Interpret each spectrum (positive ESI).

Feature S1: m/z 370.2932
strong (>30%): 71.085 [C5H11+] 85.101 [C6H13+] 89.059 121.064 [C8H9O+] 133.086 165.091 [C10H13O2+] 227.127 [C12H19O4+]
medium (5-30%): 57.070 [C4H9+] 139.075 [C8H11O2+] 147.080 [C10H11O+] 209.117
weak (<5%): 183.101 [C10H15O3+]
Assignment: Likely formula C21H36O4 ([M+NH4]+, ion C21H40NO4+). Class: Phenol ethers. RT 1152 s.
Possible structures for C21H36O4 [M+NH4]+ (probability): CCCCCCC(C)(C)c1ccc(OCCOCCOCCO)cc1 (29%); none of these (71%)

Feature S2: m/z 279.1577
strong (>30%): 149.023 [C8H5O3+]
Assignment: Formula C16H22O4, ion [M+H]+. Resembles Dibutyl phthalate (CCCCOC(=O)c1ccccc1C(=O)OCCCC) but not peak for peak; possibly an isomer. (Benzenoids > Benzene and substituted derivatives). RT 1146 s.

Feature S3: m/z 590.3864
strong (>30%): 87.044 [C4H7O2+] 103.038 [C4H7O3+] 233.189 [C16H25O+] 277.216 [C18H29O2+]
medium (5-30%): 57.070 [C4H9+] 89.059 [C4H9O2+] 121.064 [C8H9O+] 131.070 [C6H11O3+] 133.086 [C6H13O3+] 135.081 [C9H11O+] 147.065 [C6H11O4+] 147.080 [C10H11O+] 165.091 [C10H13O2+] 175.096 [C8H15O4+] 209.116 [C12H17O3+] 309.093 329.194 [C17H29O6+]
weak (<5%): 207.122 [C9H19O5+]
Assignment: Likely formula C30H52O10 ([M+NH4]+, ion C30H56NO10+). Class: Benzene and substituted derivatives. RT 1115 s.
Possible structures for C30H52O10 [M+NH4]+ (probability): CC(C)(C)CC(C)(C)c1ccc(OCCOCCOCCOCCOCCOCCOCCOCC(=O)O)cc1 (in silico) (18%); CCCCCCCCc1ccc(OCCOCCOCCOCCOCCOCCOCCOCC(=O)O)cc1 (7%); none of these (75%)

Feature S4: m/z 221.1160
strong (>30%): 165.054 [C9H9O3+ loss of C4H8] 179.106 [C11H15O2+ loss of C2H2O] 221.116 [C13H17O3+ precursor]
medium (5-30%): 203.106 [C13H15O2+ loss of H2O]
weak (<5%): 161.096 [C11H13O+ loss of C2H4O2] 193.122 [C12H17O2+ loss of CO]
Assignment: Ion formula C13H17O3+; adduct and structure open. RT 1095 s.

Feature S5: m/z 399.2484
strong (>30%): 199.073 [C6H16O5P+]
medium (5-30%): 55.055 57.070 [C4H9+] 83.085 [C6H11+] 98.984 [H4O4P+] 101.096 [C6H13O+] 125.000 [C2H6O4P+] 143.010 [C2H8O5P+] 243.099 [C8H20O6P+] 299.161 [C12H28O6P+] 339.193 381.282
Assignment: [M+H]+ of C18H39O7P. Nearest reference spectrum Tri(butoxyethyl)phosphate, CCCCOCCOP(=O)(OCCOCCCC)OCCOCCCC; the fit is partial, so an isomer is as likely. (Organic phosphoric acids and derivatives). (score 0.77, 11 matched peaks). RT 1127 s.

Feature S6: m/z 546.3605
strong (>30%): 87.044 [C4H7O2+] 103.038 [C4H7O3+] 131.070 [C6H11O3+] 233.189 [C16H25O+] 277.215 [C18H29O2+]
medium (5-30%): 57.070 [C4H9+] 89.059 [C4H9O2+] 121.064 [C8H9O+] 133.085 [C6H13O3+] 135.080 [C9H11O+] 147.065 [C6H11O4+] 147.080 [C10H11O+] 165.090 [C10H13O2+] 175.096 [C8H15O4+] 179.106 [C11H15O2+] 209.117 [C12H17O3+] 285.169 [C15H25O5+] 293.101 [C15H17O6+]
Assignment: Likely formula C28H48O9 ([M+NH4]+, ion C28H52NO9+). Class: Benzene and substituted derivatives. RT 1113 s.
Possible structures for C28H48O9 [M+NH4]+ (probability): CC(C)(C)CC(C)(C)c1ccc(OCCOCCOCCOCCOCCOCCOCC(=O)O)cc1 (in silico) (22%); CCCCCCCCc1ccc(OCCOCCOCCOCCOCCOCCOCC(=O)O)cc1 (6%); none of these (72%)

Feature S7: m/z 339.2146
strong (>30%): 209.117 [C12H17O3+] 237.111 [C13H17O4+]
medium (5-30%): 283.153 [C15H23O5+ loss of C4H8]
weak (<5%): 293.173 [C17H25O4+ loss of C2H6O]
Assignment: Ion formula C19H31O5+; adduct and structure open. Class: Carboxylic acids and derivatives. RT 1097 s.

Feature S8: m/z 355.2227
strong (>30%): 199.072 [C6H16O5P+]
medium (5-30%): 57.070 [C4H9+] 83.085 [C6H11+] 98.984 [H4O4P+] 101.096 [C6H13O+] 124.999 [C2H6O4P+] 143.010 [C2H8O5P+] 255.135 [C10H24O5P+] 299.161 [C12H28O6P+ loss of C4H8]
weak (<5%): 55.054 [C4H7+] 355.223 [C16H36O6P+ precursor]
Assignment: Likely formula C16H35O6P ([M+H]+, ion C16H36O6P+). Class: Organic phosphoric acids and derivatives. RT 1100 s.
Possible structures for C16H35O6P [M+H]+ (probability): CCCCOCCOP(=O)(OCCCC)OCCOCCCC (in silico) (22%); none of these (78%)

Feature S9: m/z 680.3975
strong (>30%): 124.999 169.025 193.049 [C10H9O4+] 195.101 [C11H15O3+] 207.064 [C11H11O4+] 213.111 [C11H17O4+]
medium (5-30%): 89.060 [C4H9O2+] 133.086 [C6H13O3+] 133.101 [C10H13+] 149.023 [C8H5O3+] 149.096 [C10H13O+] 167.106 [C10H15O2+] 261.185 277.179 [C17H25O3+] 279.197 [C20H25N+•] 293.138 [C16H21O5+] 335.150 [C21H21NO3+•] 353.159 [C18H25O7+]
Assignment: Ion formula C36H58NO11+; adduct and structure open. RT 1106 s.

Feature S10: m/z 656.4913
strong (>30%): 57.033 [C3H5O+] 99.080 [C6H11O+] 115.075 [C6H11O2+] 157.122 [C9H17O2+]
medium (5-30%): 59.049 [C3H7O+] 81.069 [C6H9+] 97.065 [C6H9O+] 101.096 [C6H13O+] 117.091 [C6H13O2+] 175.133 [C9H19O3+] 233.175 612.394
Assignment: Likely formula C33H66O11 ([M+NH4]+, ion C33H70NO11+). Class: Organooxygen compounds. RT 1145 s.
Possible structures for C33H66O11 [M+NH4]+ (probability): C=CCOCC(C)OCC(C)OCC(C)OCC(C)OCC(C)OCC(C)OCC(C)OCC(C)OCC(C)OCC(C)O (in silico) (10%); C=CCOC(C)COC(C)COC(C)COC(C)COC(C)COC(C)COC(C)COC(C)COC(C)COC(C)CO (in silico) (8%); CCC(C)(C)C(=O)OCC(C)OCC(C)OCC(C)OCC(C)OCC(C)OCC(C)OCC(C)OCC(C)OCC(C)O (3%); C=CCOCCCOCCCOCCCOCCCOCCCOCCCOCCCOCCCOCCCOCC(C)O (3%); none of these (76%)

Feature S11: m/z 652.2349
strong (>30%): 149.023 [C8H5O3+] 235.096 [C13H15O4+]
medium (5-30%): 69.070 [C5H9+] 199.076 217.087 383.112 [C21H19O7+] 401.121 [C21H21O8+] 469.178 [C33H25O3+] 536.625
Assignment: Likely formula C34H34O12 ([M+NH4]+, ion C34H38NO12+). Class: Carboxylic acids and derivatives. RT 1101 s.

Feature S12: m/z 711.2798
strong (>30%): 281.098 [C12H18NaO6+] 367.135 [C16H24NaO8+] 453.171 [C20H30NaO10+] 539.208 [C24H36NaO12+] 711.279 [C32H48NaO16+ precursor]
medium (5-30%): 195.062 [C8H12NaO4+] 625.243 [C28H42NaO14+ loss of C4H6O2]
Assignment: Ion formula C32H48NaO16+; adduct and structure open. RT 1103 s.

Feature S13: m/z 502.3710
strong (>30%): 89.059 121.064 [C8H9O+] 133.086 165.091 [C10H13O2+] 247.205 [C17H27O+] 291.231
medium (5-30%): 71.085 [C5H11+] 85.101 [C6H13+] 87.044 [C4H7O2+] 107.070 [C4H11O3+] 147.080 [C10H11O+] 149.096 [C10H13O+] 163.112 [C11H15O+] 177.112 209.117 [C12H17O3+] 271.154 [C14H23O5+] 315.180 [C16H27O6+] 359.206 [C18H31O7+]
Assignment: Ion formula C27H52NO7+; adduct and structure open. Class: Benzene and substituted derivatives. RT 1156 s.

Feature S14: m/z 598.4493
strong (>30%): 57.034 [C3H5O+] 99.080 [C6H11O+] 115.075 [C6H11O2+] 157.122 [C9H17O2+]
medium (5-30%): 59.049 [C3H7O+] 69.070 [C5H9+] 81.069 [C6H9+] 87.044 [C4H7O2+] 97.065 [C6H9O+] 101.096 [C6H13O+] 107.085 [C8H11+] 117.090 [C6H13O2+] 235.096 [C13H15O4+]
weak (<5%): 175.133 [C9H19O3+] 184.074
Assignment: Likely formula C30H60O10 ([M+NH4]+, ion C30H64NO10+). Class: Organooxygen compounds. RT 1119 s.
Possible structures for C30H60O10 [M+NH4]+ (probability): C=CCOCC(C)OCC(C)OCC(C)OCC(C)OCC(C)OCC(C)OCC(C)OCC(C)OCC(C)O (in silico) (18%); C=CCOC(C)COC(C)COC(C)COC(C)COC(C)COC(C)COC(C)COC(C)COC(C)CO (in silico) (5%); none of these (77%)

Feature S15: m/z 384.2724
strong (>30%): 71.085 [C5H11+] 103.039 [C4H7O3+] 133.065 [C9H9O+] 149.096 [C10H13O+] 177.091 [C11H13O2+]
medium (5-30%): 57.070 [C4H9+] 85.101 [C6H13+] 87.044 [C4H7O2+] 121.065 [C8H9O+] 135.080 [C9H11O+] 139.075 [C8H11O2+] 149.060 [C9H9O2+] 195.101 [C11H15O3+] 223.096 241.107 [C12H17O5+]
weak (<5%): 151.075 [C9H11O2+] 327.141
Assignment: Likely formula C21H34O5 ([M+NH4]+, ion C21H38NO5+). RT 1147 s.

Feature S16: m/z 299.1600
strong (>30%): 101.096 [C6H13O+] 199.073 [C6H16O5P+]
medium (5-30%): 55.054 [C4H7+] 57.070 [C4H9+] 83.085 [C6H11+] 98.984 [H4O4P+] 135.080 142.122 143.010 [C2H8O5P+] 147.080 211.147 253.195 271.206 281.190
weak (<5%): 125.000 159.116 243.101 257.155
Assignment: C12H27O6P, [M+H]+: Bis(2-butoxyethyl) hydrogen phosphate or an isomer (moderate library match). CCCCOCCOP(=O)(O)OCCOCCCC. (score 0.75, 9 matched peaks). RT 1117 s.

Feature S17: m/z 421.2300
strong (>30%): 146.982 [C2H5NaO4P+] 321.143 [C12H27NaO6P+] 421.232 [C18H39NaO7P+ precursor]
medium (5-30%): 203.044 [C6H13NaO4P+] 221.054 [C6H15NaO5P+]
Assignment: Likely formula C18H39O7P ([M+Na]+, ion C18H39NaO7P+). Class: Organic phosphoric acids and derivatives. RT 1115 s.
Possible structures for C18H39O7P [M+Na]+ (probability): Tri(butoxyethyl)phosphate, CCCCOCCOP(=O)(OCCOCCCC)OCCOCCCC (17%); none of these (83%)

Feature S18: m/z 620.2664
strong (>30%): 117.054 [C5H9O3+] 149.023 [C8H5O3+] 217.085 [C13H13O3+] 235.096 [C13H15O4+] 253.106 [C13H17O5+] 283.080 [C13H15O7+] 321.169 [C18H25O5+] 351.143 [C18H23O7+] 383.111 [C21H19O7+] 401.121 [C21H21O8+] 415.137 [C22H23O8+] 469.184 [C26H29O8+]
medium (5-30%): 69.070 [C5H9+] 163.038 [C9H7O3+] 193.050 [C10H9O4+] 199.075 [C13H11O2+] 427.135 499.154
Assignment: Likely formula C31H38O12 ([M+NH4]+, ion C31H42NO12+). RT 1101 s.

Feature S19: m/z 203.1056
strong (>30%): 161.096 [C11H13O+ loss of C2H2O] 203.106 [C13H15O2+ precursor]
medium (5-30%): 175.111 [C12H15O+ loss of CO]
Assignment: Ion formula C13H15O2+; adduct and structure open. RT 1098 s.

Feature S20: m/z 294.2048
strong (>30%): 203.106 221.116 [C13H17O3+ loss of C4H11N]
medium (5-30%): 161.096 [C11H13O+]
weak (<5%): 165.054 [C9H9O3+] 175.111 [C12H15O+]
Assignment: Ion formula C17H28NO3+; adduct and structure open. Class: Benzene and substituted derivatives. RT 1095 s.

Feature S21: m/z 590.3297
strong (>30%): 364.211 [C20H30NO5+] 390.190 [C21H28NO6+] 528.331 [C31H46NO6+ loss of CH2O3] 546.341 [C31H48NO7+ loss of CO2]
medium (5-30%): 108.080 [C7H10N+] 121.101 [C9H13+] 147.117 [C11H15+] 272.164 [C17H22NO2+] 290.175 [C17H24NO3+] 298.143 [C18H20NO3+] 346.199 [C20H28NO4+] 394.221 [C21H32NO6+] 436.285 [C28H38NO3+] 510.323 526.319 544.326 [C31H46NO7+ loss of CH2O2] 554.309 [C32H44NO7+ loss of 2 H2O] 572.320 [C32H46NO8+ loss of H2O]
Assignment: Likely formula C32H47NO9 ([M+H]+, ion C32H48NO9+). RT 1145 s.

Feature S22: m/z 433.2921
strong (>30%): 143.070 [C7H11O3+]
medium (5-30%): 83.049 [C5H7O+] 95.085 [C7H11+] 98.984 107.085 [C8H11+] 109.101 [C8H13+] 119.085 [C9H11+] 121.101 [C9H13+] 125.059 [C7H9O2+] 133.101 [C10H13+] 135.117 [C10H15+] 147.117 [C11H15+] 161.132 [C12H17+] 173.132 [C13H17+] 175.148 [C13H19+] 199.147 [C15H19+] 291.233 415.272
Assignment: Ion formula C26H41O5+; adduct and structure open. RT 1104 s.

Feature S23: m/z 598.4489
strong (>30%): 57.033 [C3H5O+] 99.080 [C6H11O+] 115.075 [C6H11O2+] 157.122 [C9H17O2+]
medium (5-30%): 59.049 [C3H7O+] 81.069 [C6H9+] 97.064 [C6H9O+] 101.096 [C6H13O+] 117.091 [C6H13O2+] 159.137 [C9H19O2+] 175.132 [C9H19O3+] 215.163 [C12H23O3+]
Assignment: Likely formula C30H60O10 ([M+NH4]+, ion C30H64NO10+). Class: Organooxygen compounds. RT 1093 s.
Possible structures for C30H60O10 [M+NH4]+ (probability): C=CCOCC(C)OCC(C)OCC(C)OCC(C)OCC(C)OCC(C)OCC(C)OCC(C)OCC(C)O (in silico) (18%); C=CCOC(C)COC(C)COC(C)COC(C)COC(C)COC(C)COC(C)COC(C)COC(C)CO (in silico) (5%); none of these (77%)

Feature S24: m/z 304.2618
strong (>30%): 220.169 [C14H22NO+ loss of C6H12] 262.216 [C17H28NO+ loss of C3H6]
medium (5-30%): 304.263 [C20H34NO+ precursor]
Assignment: Likely formula C20H33NO ([M+H]+, ion C20H34NO+). Class: Benzene and substituted derivatives. RT 1146 s.
Possible structures for C20H33NO [M+H]+ (probability): CCCCCCCC(=O)Nc1c(C(C)C)cccc1C(C)C (in silico) (16%); none of these (84%)

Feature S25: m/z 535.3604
strong (>30%): 109.101 [C8H13+] 127.112 [C8H15O+] 261.221 [C18H29O+] 279.231 [C18H31O2+] 283.153 [C15H23O5+] 377.120 503.225 517.350 [C31H49O6+ loss of H2O]
medium (5-30%): 113.096 [C7H13O+] 123.117 [C9H15+] 177.164 [C13H21+] 187.112 [C13H15O+] 195.137 [C12H19O2+] 205.122 [C13H17O2+] 241.144 243.210 [C18H27+] 429.334 [C28H45O3+] 475.341 [C29H47O5+ loss of C2H4O2]
Assignment: Ion formula C31H51O7+; adduct and structure open. RT 1140 s.

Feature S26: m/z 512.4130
strong (>30%): 89.059 [C4H9O2+] 133.086 [C6H13O3+]
medium (5-30%): 107.070 [C4H11O3+] 177.112 [C8H17O4+] 239.148 [C10H23O6+] 283.174 [C12H27O7+] 327.200 [C14H31O8+]
Assignment: Likely formula C26H54O8 ([M+NH4]+, ion C26H58NO8+). Class: Organooxygen compounds. RT 1136 s.
Possible structures for C26H54O8 [M+NH4]+ (probability): Dodecylheptaglycol, CCCCCCCCCCCCOCCOCCOCCOCCOCCOCCOCCO (30%); CCCCCCCCCCC(C)OCCOCCOCCOCCOCCOCCOCCO (in silico) (5%); none of these (65%)

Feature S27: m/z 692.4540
strong (>30%): 117.054 [C5H9O3+] 277.215 [C18H29O2+]
medium (5-30%): 59.049 [C3H7O+] 87.044 [C4H7O2+] 89.059 [C4H9O2+] 103.038 [C4H7O3+] 121.064 [C8H9O+] 133.085 [C6H13O3+] 147.080 [C10H11O+] 161.080 [C7H13O4+] 165.091 [C10H13O2+] 233.189 [C16H25O+]
weak (<5%): 291.231 [C19H31O2+]
Assignment: Likely formula C35H62O12 ([M+NH4]+, ion C35H66NO12+). Class: Benzene and substituted derivatives. RT 1159 s.
Possible structures for C35H62O12 [M+NH4]+ (probability): COC(=O)COCCOCCOCCOCCOCCOCCOCCOCCOCCOc1ccc(C(C)(C)CC(C)(C)C)cc1 (in silico) (20%); CCCCCCCCc1ccc(OCCOCCOCCOCCOCCOCCOCCOCCOCCOCC(=O)OC)cc1 (6%); none of these (74%)

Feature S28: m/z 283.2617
strong (>30%): 69.070 [C5H9+] 81.069 [C6H9+] 83.085 [C6H11+] 85.101 [C6H13+] 95.085 [C7H11+] 97.101 [C7H13+] 109.101 [C8H13+] 121.101 [C9H13+] 123.116 [C9H15+] 125.096 [C8H13O+] 135.116 [C10H15+] 139.111 [C9H15O+] 149.132 [C11H17+] 153.127 [C10H17O+] 163.148 177.163 247.242 [C18H31+ loss of 2 H2O] 265.252 [C18H33O+ loss of H2O]
Assignment: Ion formula C18H35O2+; adduct and structure open. RT 1149 s.

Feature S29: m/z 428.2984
strong (>30%): 71.085 [C5H11+] 85.101 [C6H13+] 87.044 [C4H7O2+] 103.039 [C4H7O3+] 135.080 [C9H11O+] 153.091 [C9H13O2+] 165.091 [C10H13O2+] 221.117 [C13H17O3+]
medium (5-30%): 121.064 [C8H9O+] 133.064 [C9H9O+] 149.096 [C10H13O+] 159.080 [C11H11O+] 161.096 [C11H13O+] 177.091 [C11H13O2+] 179.106 [C11H15O2+] 183.101 [C10H15O3+] 239.127 [C13H19O4+] 285.133 [C14H21O6+]
Assignment: Ion formula C23H42NO6+; adduct and structure open. RT 1150 s.

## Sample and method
Source given for the study: environmental samples
MS platform: LTQ Orbitrap Elite
Extract: solid phase extraction, PPL 200 mg
Material: bulk seawater dissolved organic matter
Data set: IIN - SeaScape2019 Bloom1+2 Bulk Water Community Metabolome (DOM)
Tags: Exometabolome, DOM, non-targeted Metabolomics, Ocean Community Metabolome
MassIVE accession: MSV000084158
